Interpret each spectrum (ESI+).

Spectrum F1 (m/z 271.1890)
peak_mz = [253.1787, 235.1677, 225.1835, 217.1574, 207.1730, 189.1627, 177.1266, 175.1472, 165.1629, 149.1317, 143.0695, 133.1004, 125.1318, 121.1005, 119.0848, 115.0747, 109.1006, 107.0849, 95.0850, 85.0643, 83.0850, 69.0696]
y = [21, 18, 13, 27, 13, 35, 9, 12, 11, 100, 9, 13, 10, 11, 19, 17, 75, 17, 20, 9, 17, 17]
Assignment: Ion formula C15H27O4+; adduct and structure open. Elutes at 7.1 min.
Peak assignments: 253.1787 = C15H25O3+; 235.1677 = C15H23O2+; 225.1835 = C14H25O2+; 217.1574 = C15H21O+; 207.1730 = C14H23O+; 189.1627 = C14H21+; 177.1266 = C12H17O+; 175.1472 = C13H19+; 165.1629 = C12H21+; 149.1317 = C11H17+; 143.0695 = C7H11O3+; 133.1004 = C10H13+; 125.1318 = C9H17+; 119.0848 = C9H11+; 115.0747 = C6H11O2+; 109.1006 = C8H13+; 107.0849 = C8H11+; 95.0850 = C7H11+; 85.0643 = C5H9O+; 83.0850 = C6H11+; 69.0696 = C5H9+

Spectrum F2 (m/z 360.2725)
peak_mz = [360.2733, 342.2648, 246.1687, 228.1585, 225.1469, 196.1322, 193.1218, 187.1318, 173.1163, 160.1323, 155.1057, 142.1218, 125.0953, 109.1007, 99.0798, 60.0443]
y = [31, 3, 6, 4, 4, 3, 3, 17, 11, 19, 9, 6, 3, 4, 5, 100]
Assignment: Ion C19H38NO5+, likely [M+H]+ of C19H37NO5; structure open. Elutes at 7.1 min.
Peak assignments: 360.2733 = precursor; 246.1687 = C12H24NO4+; 187.1318 = C10H19O3+; 173.1163 = C9H17O3+; 160.1323 = C8H18NO2+; 155.1057 = C9H15O2+; 142.1218 = C8H16NO+; 109.1007 = C8H13+; 99.0798 = C6H11O+; 60.0443 = C2H6NO+

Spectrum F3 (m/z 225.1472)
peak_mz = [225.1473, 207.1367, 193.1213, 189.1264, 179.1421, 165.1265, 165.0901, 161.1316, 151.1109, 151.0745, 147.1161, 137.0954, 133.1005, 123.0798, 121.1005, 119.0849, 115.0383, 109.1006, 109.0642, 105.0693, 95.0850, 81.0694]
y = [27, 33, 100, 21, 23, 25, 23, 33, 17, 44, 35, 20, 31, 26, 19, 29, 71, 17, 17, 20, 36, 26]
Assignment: Ion formula C13H21O3+; adduct and structure open. Elutes at 7.2 min.
Peak assignments: 225.1473 = precursor; 207.1367 = C13H19O2+; 193.1213 = C12H17O2+; 189.1264 = C13H17O+; 179.1421 = C12H19O+; 165.1265 = C11H17O+; 165.0901 = C10H13O2+; 161.1316 = C12H17+; 151.1109 = C10H15O+; 151.0745 = C9H11O2+; 147.1161 = C11H15+; 137.0954 = C9H13O+; 133.1005 = C10H13+; 123.0798 = C8H11O+; 119.0849 = C9H11+; 115.0383 = C5H7O3+; 109.1006 = C8H13+; 109.0642 = C7H9O+; 105.0693 = C8H9+; 95.0850 = C7H11+; 81.0694 = C6H9+

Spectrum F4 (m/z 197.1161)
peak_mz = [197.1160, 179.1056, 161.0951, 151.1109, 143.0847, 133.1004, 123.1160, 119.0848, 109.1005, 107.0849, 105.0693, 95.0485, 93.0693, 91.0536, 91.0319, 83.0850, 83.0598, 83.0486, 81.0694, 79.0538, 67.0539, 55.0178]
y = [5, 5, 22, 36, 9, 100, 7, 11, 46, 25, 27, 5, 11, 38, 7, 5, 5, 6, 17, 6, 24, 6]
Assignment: Ion formula C11H17O3+; adduct and structure open. Elutes at 7.2 min.
Peak assignments: 197.1160 = precursor; 179.1056 = C11H15O2+; 161.0951 = C11H13O+; 151.1109 = C10H15O+; 143.0847 = C11H11+; 133.1004 = C10H13+; 123.1160 = C9H15+; 119.0848 = C9H11+; 109.1005 = C8H13+; 107.0849 = C8H11+; 105.0693 = C8H9+; 95.0485 = C6H7O+; 93.0693 = C7H9+; 91.0536 = C7H7+; 83.0850 = C6H11+; 83.0486 = C5H7O+; 81.0694 = C6H9+; 79.0538 = C6H7+; 67.0539 = C5H7+; 55.0178 = C3H3O+

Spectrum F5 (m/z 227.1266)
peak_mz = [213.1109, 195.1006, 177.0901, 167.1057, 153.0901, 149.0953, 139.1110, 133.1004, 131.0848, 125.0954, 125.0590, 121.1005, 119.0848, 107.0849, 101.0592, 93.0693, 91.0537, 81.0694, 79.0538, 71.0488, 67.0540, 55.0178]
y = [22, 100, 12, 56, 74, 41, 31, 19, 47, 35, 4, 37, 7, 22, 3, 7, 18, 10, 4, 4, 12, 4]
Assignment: Ion formula C12H19O4+; adduct and structure open. Elutes at 7.1 min.
Peak assignments: 213.1109 = C11H17O4+; 195.1006 = C11H15O3+; 177.0901 = C11H13O2+; 167.1057 = C10H15O2+; 153.0901 = C9H13O2+; 149.0953 = C10H13O+; 139.1110 = C9H15O+; 133.1004 = C10H13+; 131.0848 = C10H11+; 125.0954 = C8H13O+; 125.0590 = C7H9O2+; 119.0848 = C9H11+; 107.0849 = C8H11+; 93.0693 = C7H9+; 91.0537 = C7H7+; 81.0694 = C6H9+; 67.0540 = C5H7+; 55.0178 = C3H3O+

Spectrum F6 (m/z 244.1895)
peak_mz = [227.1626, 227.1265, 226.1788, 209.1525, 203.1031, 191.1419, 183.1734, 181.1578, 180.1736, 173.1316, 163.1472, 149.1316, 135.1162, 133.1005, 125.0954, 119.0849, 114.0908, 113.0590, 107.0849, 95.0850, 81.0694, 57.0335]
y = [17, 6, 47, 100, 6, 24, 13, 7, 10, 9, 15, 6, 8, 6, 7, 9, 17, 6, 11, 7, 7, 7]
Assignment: Ion formula C13H26NO3+; adduct and structure open. Elutes at 7.2 min.
Peak assignments: 227.1626 = C13H23O3+; 226.1788 = C13H24NO2+; 209.1525 = C13H21O2+; 191.1419 = C13H19O+; 183.1734 = C12H23O+; 181.1578 = C12H21O+; 180.1736 = C12H22N+; 173.1316 = C13H17+; 163.1472 = C12H19+; 149.1316 = C11H17+; 135.1162 = C10H15+; 133.1005 = C10H13+; 125.0954 = C8H13O+; 119.0849 = C9H11+; 113.0590 = C6H9O2+; 107.0849 = C8H11+; 95.0850 = C7H11+; 81.0694 = C6H9+; 57.0335 = C3H5O+

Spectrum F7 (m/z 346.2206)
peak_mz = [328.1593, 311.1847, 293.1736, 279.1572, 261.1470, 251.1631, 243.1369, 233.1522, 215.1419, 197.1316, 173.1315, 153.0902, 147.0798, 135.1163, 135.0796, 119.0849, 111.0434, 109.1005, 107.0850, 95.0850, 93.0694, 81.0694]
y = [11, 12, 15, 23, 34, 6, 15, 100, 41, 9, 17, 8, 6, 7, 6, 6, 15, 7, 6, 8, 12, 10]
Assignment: Ion C17H32NO6+, likely [M+NH4]+ of C17H28O6; structure open. Elutes at 7.1 min.
Peak assignments: 293.1736 = C17H25O4+; 279.1572 = C16H23O4+; 261.1470 = C16H21O3+; 251.1631 = C15H23O3+; 243.1369 = C16H19O2+; 233.1522 = C15H21O2+; 215.1419 = C15H19O+; 197.1316 = C15H17+; 173.1315 = C13H17+; 153.0902 = C9H13O2+; 147.0798 = C10H11O+; 135.1163 = C10H15+; 135.0796 = C9H11O+; 119.0849 = C9H11+; 111.0434 = C6H7O2+; 109.1005 = C8H13+; 107.0850 = C8H11+; 95.0850 = C7H11+; 93.0694 = C7H9+; 81.0694 = C6H9+

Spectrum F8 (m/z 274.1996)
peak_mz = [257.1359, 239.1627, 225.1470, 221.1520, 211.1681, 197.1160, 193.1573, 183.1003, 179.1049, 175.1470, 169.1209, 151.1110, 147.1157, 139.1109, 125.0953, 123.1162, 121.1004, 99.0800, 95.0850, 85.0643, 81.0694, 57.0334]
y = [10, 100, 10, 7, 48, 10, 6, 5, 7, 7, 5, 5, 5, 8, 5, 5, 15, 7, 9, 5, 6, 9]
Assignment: Ion C14H28NO4+, likely [M+NH4]+ of C14H24O4; structure open. Elutes at 7.2 min.
Peak assignments: 239.1627 = C14H23O3+; 225.1470 = C13H21O3+; 221.1520 = C14H21O2+; 211.1681 = C13H23O2+; 197.1160 = C11H17O3+; 193.1573 = C13H21O+; 179.1049 = C11H15O2+; 175.1470 = C13H19+; 169.1209 = C10H17O2+; 147.1157 = C11H15+; 139.1109 = C9H15O+; 125.0953 = C8H13O+; 123.1162 = C9H15+; 99.0800 = C6H11O+; 95.0850 = C7H11+; 85.0643 = C5H9O+; 81.0694 = C6H9+; 57.0334 = C3H5O+

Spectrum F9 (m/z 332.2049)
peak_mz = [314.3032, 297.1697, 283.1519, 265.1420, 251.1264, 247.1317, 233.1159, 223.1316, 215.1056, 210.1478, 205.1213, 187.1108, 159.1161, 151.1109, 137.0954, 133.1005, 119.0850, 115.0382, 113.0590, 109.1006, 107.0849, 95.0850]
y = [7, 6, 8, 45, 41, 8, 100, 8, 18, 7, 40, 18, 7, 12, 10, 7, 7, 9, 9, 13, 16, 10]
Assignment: Ion C16H30NO6+, likely [M+NH4]+ of C16H26O6; structure open. Elutes at 7.2 min.
Peak assignments: 283.1519 = C15H23O5+; 265.1420 = C15H21O4+; 251.1264 = C14H19O4+; 247.1317 = C15H19O3+; 233.1159 = C14H17O3+; 223.1316 = C13H19O3+; 215.1056 = C14H15O2+; 210.1478 = C12H20NO2+; 205.1213 = C13H17O2+; 187.1108 = C13H15O+; 159.1161 = C12H15+; 151.1109 = C10H15O+; 137.0954 = C9H13O+; 133.1005 = C10H13+; 119.0850 = C9H11+; 115.0382 = C5H7O3+; 113.0590 = C6H9O2+; 109.1006 = C8H13+; 107.0849 = C8H11+; 95.0850 = C7H11+

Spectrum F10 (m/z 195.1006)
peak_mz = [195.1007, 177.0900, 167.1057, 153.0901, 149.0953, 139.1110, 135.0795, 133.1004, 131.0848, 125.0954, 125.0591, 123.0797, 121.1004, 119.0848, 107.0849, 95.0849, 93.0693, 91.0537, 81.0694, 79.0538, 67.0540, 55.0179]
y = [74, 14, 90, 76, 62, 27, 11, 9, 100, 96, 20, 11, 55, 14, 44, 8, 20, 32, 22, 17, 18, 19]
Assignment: Level 3: related to the [M+H-H2O]+ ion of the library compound, CC1(C)C2CCC1(C(=O)O)C(=O)C2, with +CH2O (+30.0106 Da). Ion formula C11H15O3+. The link is tentative. Co-elutes with F5, which gives this ion as a fragment: possibly formed in the source. Elutes at 7.1 min.
Peak assignments: 195.1007 = precursor; 177.0900 = C11H13O2+; 167.1057 = C10H15O2+; 153.0901 = C9H13O2+; 149.0953 = C10H13O+; 139.1110 = C9H15O+; 135.0795 = C9H11O+; 125.0954 = C8H13O+; 125.0591 = C7H9O2+; 123.0797 = C8H11O+; 119.0848 = C9H11+; 107.0849 = C8H11+; 95.0849 = C7H11+; 93.0693 = C7H9+; 91.0537 = C7H7+; 81.0694 = C6H9+; 79.0538 = C6H7+; 67.0540 = C5H7+; 55.0179 = C3H3O+

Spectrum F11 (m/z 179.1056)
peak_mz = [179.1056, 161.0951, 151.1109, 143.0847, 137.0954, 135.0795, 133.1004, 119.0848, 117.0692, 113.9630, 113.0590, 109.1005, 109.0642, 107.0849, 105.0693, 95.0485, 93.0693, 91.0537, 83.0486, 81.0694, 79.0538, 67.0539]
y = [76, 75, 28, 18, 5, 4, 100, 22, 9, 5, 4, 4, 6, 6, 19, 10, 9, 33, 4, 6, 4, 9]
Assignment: Ion formula C11H15O2+; adduct and structure open. Elutes at 7.2 min.
Peak assignments: 179.1056 = precursor; 161.0951 = C11H13O+; 151.1109 = C10H15O+; 143.0847 = C11H11+; 137.0954 = C9H13O+; 135.0795 = C9H11O+; 133.1004 = C10H13+; 119.0848 = C9H11+; 117.0692 = C9H9+; 109.1005 = C8H13+; 109.0642 = C7H9O+; 107.0849 = C8H11+; 105.0693 = C8H9+; 95.0485 = C6H7O+; 93.0693 = C7H9+; 91.0537 = C7H7+; 83.0486 = C5H7O+; 81.0694 = C6H9+; 79.0538 = C6H7+; 67.0539 = C5H7+

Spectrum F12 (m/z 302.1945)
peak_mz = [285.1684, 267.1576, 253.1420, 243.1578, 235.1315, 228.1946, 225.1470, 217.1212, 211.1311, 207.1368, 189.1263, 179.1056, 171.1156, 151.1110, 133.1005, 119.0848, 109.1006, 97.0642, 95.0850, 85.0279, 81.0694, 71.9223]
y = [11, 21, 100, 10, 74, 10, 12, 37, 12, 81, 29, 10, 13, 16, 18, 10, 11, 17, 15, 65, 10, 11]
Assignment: Level 3: CAR 8:1;O | C15H27NO5 | [M+H]+. Elutes at 7.2 min.
Peak assignments: 285.1684 = C15H25O5+; 267.1576 = C15H23O4+; 253.1420 = C14H21O4+; 243.1578 = C13H23O4+; 235.1315 = C14H19O3+; 228.1946 = C13H26NO2+; 225.1470 = C13H21O3+; 217.1212 = C14H17O2+; 211.1311 = C12H19O3+; 207.1368 = C13H19O2+; 189.1263 = C13H17O+; 171.1156 = C13H15+; 151.1110 = C10H15O+; 133.1005 = C10H13+; 119.0848 = C9H11+; 109.1006 = C8H13+; 97.0642 = C6H9O+; 95.0850 = C7H11+; 85.0279 = C4H5O2+; 81.0694 = C6H9+

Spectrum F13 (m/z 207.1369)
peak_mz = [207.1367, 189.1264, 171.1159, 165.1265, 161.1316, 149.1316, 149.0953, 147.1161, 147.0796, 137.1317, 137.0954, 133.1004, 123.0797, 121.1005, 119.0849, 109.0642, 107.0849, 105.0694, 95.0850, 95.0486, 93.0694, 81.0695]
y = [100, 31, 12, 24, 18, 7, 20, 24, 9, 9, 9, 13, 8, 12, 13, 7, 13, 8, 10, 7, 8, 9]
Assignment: Ion formula C13H19O2+; adduct and structure open. Co-elutes with F12, which gives this ion as a fragment: possibly formed in the source. Elutes at 7.1 min.
Peak assignments: 207.1367 = precursor; 189.1264 = C13H17O+; 171.1159 = C13H15+; 165.1265 = C11H17O+; 161.1316 = C12H17+; 149.1316 = C11H17+; 149.0953 = C10H13O+; 147.1161 = C11H15+; 147.0796 = C10H11O+; 137.1317 = C10H17+; 137.0954 = C9H13O+; 133.1004 = C10H13+; 123.0797 = C8H11O+; 119.0849 = C9H11+; 109.0642 = C7H9O+; 107.0849 = C8H11+; 105.0694 = C8H9+; 95.0850 = C7H11+; 95.0486 = C6H7O+; 93.0694 = C7H9+; 81.0695 = C6H9+

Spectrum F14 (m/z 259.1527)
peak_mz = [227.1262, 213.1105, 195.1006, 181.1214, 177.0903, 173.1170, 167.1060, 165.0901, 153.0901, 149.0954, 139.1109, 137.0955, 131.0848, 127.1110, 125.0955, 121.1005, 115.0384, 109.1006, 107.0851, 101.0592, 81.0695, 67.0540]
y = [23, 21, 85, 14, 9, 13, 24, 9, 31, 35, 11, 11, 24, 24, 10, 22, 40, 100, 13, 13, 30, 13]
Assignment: Ion C13H23O5+, likely [M+H]+ of C13H22O5; structure open. Elutes at 7.2 min.
Peak assignments: 227.1262 = C12H19O4+; 213.1105 = C11H17O4+; 195.1006 = C11H15O3+; 181.1214 = C11H17O2+; 177.0903 = C11H13O2+; 173.1170 = C9H17O3+; 167.1060 = C10H15O2+; 165.0901 = C10H13O2+; 153.0901 = C9H13O2+; 149.0954 = C10H13O+; 139.1109 = C9H15O+; 137.0955 = C9H13O+; 131.0848 = C10H11+; 127.1110 = C8H15O+; 125.0955 = C8H13O+; 115.0384 = C5H7O3+; 109.1006 = C8H13+; 107.0851 = C8H11+; 101.0592 = C5H9O2+; 81.0695 = C6H9+; 67.0540 = C5H7+

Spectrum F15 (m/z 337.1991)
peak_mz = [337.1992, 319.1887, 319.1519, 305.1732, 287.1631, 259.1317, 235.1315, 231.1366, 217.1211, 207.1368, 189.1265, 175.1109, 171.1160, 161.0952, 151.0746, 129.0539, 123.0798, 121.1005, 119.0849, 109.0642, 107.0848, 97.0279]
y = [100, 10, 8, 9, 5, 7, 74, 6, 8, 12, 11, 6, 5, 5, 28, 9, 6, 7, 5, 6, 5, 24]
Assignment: Ion formula C19H29O5+; adduct and structure open. Elutes at 7.1 min.
Peak assignments: 337.1992 = precursor; 319.1887 = C19H27O4+; 305.1732 = C18H25O4+; 287.1631 = C18H23O3+; 259.1317 = C16H19O3+; 235.1315 = C14H19O3+; 231.1366 = C15H19O2+; 217.1211 = C14H17O2+; 207.1368 = C13H19O2+; 189.1265 = C13H17O+; 175.1109 = C12H15O+; 171.1160 = C13H15+; 161.0952 = C11H13O+; 151.0746 = C9H11O2+; 129.0539 = C6H9O3+; 123.0798 = C8H11O+; 119.0849 = C9H11+; 109.0642 = C7H9O+; 107.0848 = C8H11+; 97.0279 = C5H5O2+

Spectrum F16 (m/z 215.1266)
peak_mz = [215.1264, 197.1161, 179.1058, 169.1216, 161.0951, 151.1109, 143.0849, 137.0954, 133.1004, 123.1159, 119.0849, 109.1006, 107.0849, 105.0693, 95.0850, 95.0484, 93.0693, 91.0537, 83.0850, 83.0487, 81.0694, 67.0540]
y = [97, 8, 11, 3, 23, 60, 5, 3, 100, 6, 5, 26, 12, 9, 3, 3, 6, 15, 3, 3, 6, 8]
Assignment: Ion formula C11H19O4+; adduct and structure open. Elutes at 7.2 min.
Peak assignments: 215.1264 = precursor; 197.1161 = C11H17O3+; 179.1058 = C11H15O2+; 161.0951 = C11H13O+; 151.1109 = C10H15O+; 143.0849 = C11H11+; 133.1004 = C10H13+; 123.1159 = C9H15+; 119.0849 = C9H11+; 109.1006 = C8H13+; 107.0849 = C8H11+; 105.0693 = C8H9+; 93.0693 = C7H9+; 91.0537 = C7H7+; 81.0694 = C6H9+; 67.0540 = C5H7+

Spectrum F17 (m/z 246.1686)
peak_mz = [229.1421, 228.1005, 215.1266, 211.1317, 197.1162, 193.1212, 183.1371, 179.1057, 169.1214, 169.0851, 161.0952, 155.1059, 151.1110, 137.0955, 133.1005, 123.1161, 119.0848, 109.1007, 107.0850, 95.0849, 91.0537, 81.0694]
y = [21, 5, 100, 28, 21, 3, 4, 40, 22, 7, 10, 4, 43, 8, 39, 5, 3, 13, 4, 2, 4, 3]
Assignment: Ion formula C12H24NO4+; adduct and structure open. Elutes at 7.2 min.
Peak assignments: 229.1421 = C12H21O4+; 215.1266 = C11H19O4+; 211.1317 = C12H19O3+; 197.1162 = C11H17O3+; 183.1371 = C11H19O2+; 179.1057 = C11H15O2+; 169.1214 = C10H17O2+; 169.0851 = C9H13O3+; 161.0952 = C11H13O+; 151.1110 = C10H15O+; 137.0955 = C9H13O+; 133.1005 = C10H13+; 123.1161 = C9H15+; 109.1007 = C8H13+; 107.0850 = C8H11+; 91.0537 = C7H7+

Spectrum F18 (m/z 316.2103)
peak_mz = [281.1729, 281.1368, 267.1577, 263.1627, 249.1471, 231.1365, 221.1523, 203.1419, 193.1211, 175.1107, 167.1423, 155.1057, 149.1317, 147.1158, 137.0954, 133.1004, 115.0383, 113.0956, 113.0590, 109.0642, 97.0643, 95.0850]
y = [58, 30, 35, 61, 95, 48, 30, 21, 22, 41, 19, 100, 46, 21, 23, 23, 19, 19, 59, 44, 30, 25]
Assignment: Ion C16H30NO5+, likely [M+NH4]+ of C16H26O5; structure open. Elutes at 7.1 min.
Peak assignments: 281.1729 = C16H25O4+; 267.1577 = C15H23O4+; 263.1627 = C16H23O3+; 249.1471 = C15H21O3+; 231.1365 = C15H19O2+; 221.1523 = C14H21O2+; 203.1419 = C14H19O+; 167.1423 = C11H19O+; 155.1057 = C9H15O2+; 149.1317 = C11H17+; 147.1158 = C11H15+; 137.0954 = C9H13O+; 133.1004 = C10H13+; 115.0383 = C5H7O3+; 113.0956 = C7H13O+; 113.0590 = C6H9O2+; 109.0642 = C7H9O+; 97.0643 = C6H9O+; 95.0850 = C7H11+

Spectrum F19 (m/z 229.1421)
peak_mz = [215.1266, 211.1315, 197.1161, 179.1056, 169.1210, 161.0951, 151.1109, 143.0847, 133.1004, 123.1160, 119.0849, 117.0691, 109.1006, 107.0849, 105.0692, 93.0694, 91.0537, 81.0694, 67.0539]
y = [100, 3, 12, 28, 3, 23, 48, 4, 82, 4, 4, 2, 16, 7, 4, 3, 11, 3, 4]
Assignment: Ion formula C12H21O4+; adduct and structure open. Elutes at 7.2 min.
Peak assignments: 215.1266 = C11H19O4+; 197.1161 = C11H17O3+; 179.1056 = C11H15O2+; 161.0951 = C11H13O+; 151.1109 = C10H15O+; 133.1004 = C10H13+; 119.0849 = C9H11+; 109.1006 = C8H13+; 107.0849 = C8H11+; 105.0692 = C8H9+; 91.0537 = C7H7+; 67.0539 = C5H7+

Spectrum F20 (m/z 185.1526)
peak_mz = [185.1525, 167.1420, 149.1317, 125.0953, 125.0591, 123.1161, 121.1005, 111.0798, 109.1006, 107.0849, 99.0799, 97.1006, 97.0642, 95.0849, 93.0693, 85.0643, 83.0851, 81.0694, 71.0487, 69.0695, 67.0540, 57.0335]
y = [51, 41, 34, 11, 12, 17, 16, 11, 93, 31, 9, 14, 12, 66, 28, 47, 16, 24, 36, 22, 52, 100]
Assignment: Ion C11H21O2+, likely [M+H]+ of C11H20O2; structure open. Elutes at 7.1 min.
Peak assignments: 185.1525 = precursor; 167.1420 = C11H19O+; 149.1317 = C11H17+; 125.0953 = C8H13O+; 123.1161 = C9H15+; 111.0798 = C7H11O+; 109.1006 = C8H13+; 107.0849 = C8H11+; 99.0799 = C6H11O+; 97.1006 = C7H13+; 97.0642 = C6H9O+; 95.0849 = C7H11+; 93.0693 = C7H9+; 85.0643 = C5H9O+; 83.0851 = C6H11+; 81.0694 = C6H9+; 71.0487 = C4H7O+; 69.0695 = C5H9+; 67.0540 = C5H7+; 57.0335 = C3H5O+

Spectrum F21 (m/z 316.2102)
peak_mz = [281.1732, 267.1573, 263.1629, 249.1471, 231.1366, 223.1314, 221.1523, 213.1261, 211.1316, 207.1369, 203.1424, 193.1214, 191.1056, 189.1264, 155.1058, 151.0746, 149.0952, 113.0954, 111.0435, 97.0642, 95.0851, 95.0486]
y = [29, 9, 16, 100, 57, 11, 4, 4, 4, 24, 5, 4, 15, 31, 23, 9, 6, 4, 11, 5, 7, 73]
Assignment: Ion formula C16H30NO5+; adduct and structure open. Elutes at 7.2 min.
Peak assignments: 281.1732 = C16H25O4+; 267.1573 = C15H23O4+; 263.1629 = C16H23O3+; 249.1471 = C15H21O3+; 231.1366 = C15H19O2+; 223.1314 = C13H19O3+; 221.1523 = C14H21O2+; 213.1261 = C15H17O+; 211.1316 = C12H19O3+; 207.1369 = C13H19O2+; 203.1424 = C14H19O+; 189.1264 = C13H17O+; 155.1058 = C9H15O2+; 151.0746 = C9H11O2+; 149.0952 = C10H13O+; 111.0435 = C6H7O2+; 97.0642 = C6H9O+; 95.0851 = C7H11+; 95.0486 = C6H7O+

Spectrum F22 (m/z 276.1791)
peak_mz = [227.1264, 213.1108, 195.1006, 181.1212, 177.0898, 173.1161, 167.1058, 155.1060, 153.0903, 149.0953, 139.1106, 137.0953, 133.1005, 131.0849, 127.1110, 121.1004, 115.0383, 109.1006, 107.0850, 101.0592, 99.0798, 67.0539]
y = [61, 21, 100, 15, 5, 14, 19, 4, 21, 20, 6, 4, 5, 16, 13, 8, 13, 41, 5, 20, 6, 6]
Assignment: Ion formula C13H26NO5+; adduct and structure open. Elutes at 7.2 min.
Peak assignments: 227.1264 = C12H19O4+; 213.1108 = C11H17O4+; 195.1006 = C11H15O3+; 181.1212 = C11H17O2+; 177.0898 = C11H13O2+; 173.1161 = C9H17O3+; 167.1058 = C10H15O2+; 155.1060 = C9H15O2+; 149.0953 = C10H13O+; 139.1106 = C9H15O+; 133.1005 = C10H13+; 131.0849 = C10H11+; 127.1110 = C8H15O+; 115.0383 = C5H7O3+; 109.1006 = C8H13+; 107.0850 = C8H11+; 101.0592 = C5H9O2+; 99.0798 = C6H11O+; 67.0539 = C5H7+

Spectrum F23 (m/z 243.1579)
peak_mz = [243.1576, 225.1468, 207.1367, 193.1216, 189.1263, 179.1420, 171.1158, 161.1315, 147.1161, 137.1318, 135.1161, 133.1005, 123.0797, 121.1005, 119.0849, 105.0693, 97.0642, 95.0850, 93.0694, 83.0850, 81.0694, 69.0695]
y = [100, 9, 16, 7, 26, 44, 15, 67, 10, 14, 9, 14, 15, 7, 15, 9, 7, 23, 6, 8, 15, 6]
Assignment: Ion formula C13H23O4+; adduct and structure open. Class: Fatty Acyls. Elutes at 7.1 min.
Peak assignments: 243.1576 = precursor; 225.1468 = C13H21O3+; 207.1367 = C13H19O2+; 193.1216 = C12H17O2+; 189.1263 = C13H17O+; 179.1420 = C12H19O+; 171.1158 = C13H15+; 161.1315 = C12H17+; 147.1161 = C11H15+; 137.1318 = C10H17+; 135.1161 = C10H15+; 133.1005 = C10H13+; 123.0797 = C8H11O+; 119.0849 = C9H11+; 105.0693 = C8H9+; 97.0642 = C6H9O+; 95.0850 = C7H11+; 93.0694 = C7H9+; 83.0850 = C6H11+; 81.0694 = C6H9+; 69.0695 = C5H9+

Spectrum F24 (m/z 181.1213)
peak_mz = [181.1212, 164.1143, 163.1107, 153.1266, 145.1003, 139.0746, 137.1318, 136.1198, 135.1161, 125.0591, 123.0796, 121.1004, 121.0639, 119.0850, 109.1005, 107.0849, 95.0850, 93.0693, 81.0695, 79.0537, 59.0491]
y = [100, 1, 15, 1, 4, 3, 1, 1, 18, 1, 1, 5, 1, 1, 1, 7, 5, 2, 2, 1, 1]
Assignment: Level 2: Dihydroactinidiolide | C11H16O2 | [M+H]+ | CC1(C)CCCC2(C)OC(=O)C=C12. Belongs to Organoheterocyclic compounds / Benzofurans. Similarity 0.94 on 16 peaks. Elutes at 7.2 min.
Peak assignments: 181.1212 = precursor; 163.1107 = C11H15O+; 153.1266 = C10H17O+; 145.1003 = C11H13+; 139.0746 = C8H11O2+; 137.1318 = C10H17+; 135.1161 = C10H15+; 125.0591 = C7H9O2+; 123.0796 = C8H11O+; 119.0850 = C9H11+; 109.1005 = C8H13+; 107.0849 = C8H11+; 95.0850 = C7H11+; 93.0693 = C7H9+; 81.0695 = C6H9+; 59.0491 = C3H7O+

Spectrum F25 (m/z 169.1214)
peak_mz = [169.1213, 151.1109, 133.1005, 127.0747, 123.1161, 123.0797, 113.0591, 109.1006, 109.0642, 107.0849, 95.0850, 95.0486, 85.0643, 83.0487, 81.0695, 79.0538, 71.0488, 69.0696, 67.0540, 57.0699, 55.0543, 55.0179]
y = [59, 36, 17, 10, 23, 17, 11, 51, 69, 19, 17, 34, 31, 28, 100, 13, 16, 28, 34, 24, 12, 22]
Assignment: Ion formula C10H17O2+; adduct and structure open. Elutes at 7.1 min.
Peak assignments: 169.1213 = precursor; 151.1109 = C10H15O+; 133.1005 = C10H13+; 127.0747 = C7H11O2+; 123.1161 = C9H15+; 123.0797 = C8H11O+; 113.0591 = C6H9O2+; 109.1006 = C8H13+; 109.0642 = C7H9O+; 107.0849 = C8H11+; 95.0850 = C7H11+; 95.0486 = C6H7O+; 85.0643 = C5H9O+; 83.0487 = C5H7O+; 81.0695 = C6H9+; 79.0538 = C6H7+; 71.0488 = C4H7O+; 69.0696 = C5H9+; 67.0540 = C5H7+; 57.0699 = C4H9+; 55.0543 = C4H7+; 55.0179 = C3H3O+

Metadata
Listed for the study as a whole: environmental samples, Synechococcus
Acquired on: Q Exactive Plus
Preparation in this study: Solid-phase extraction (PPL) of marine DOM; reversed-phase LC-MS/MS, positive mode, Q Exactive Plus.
Method: positive mode MS2, Q Exactive Plus
Material: marine dissolved organic matter mixed with algal extract
Data set: DOM Inter-Laboratory-LCMS-2021-Lab030
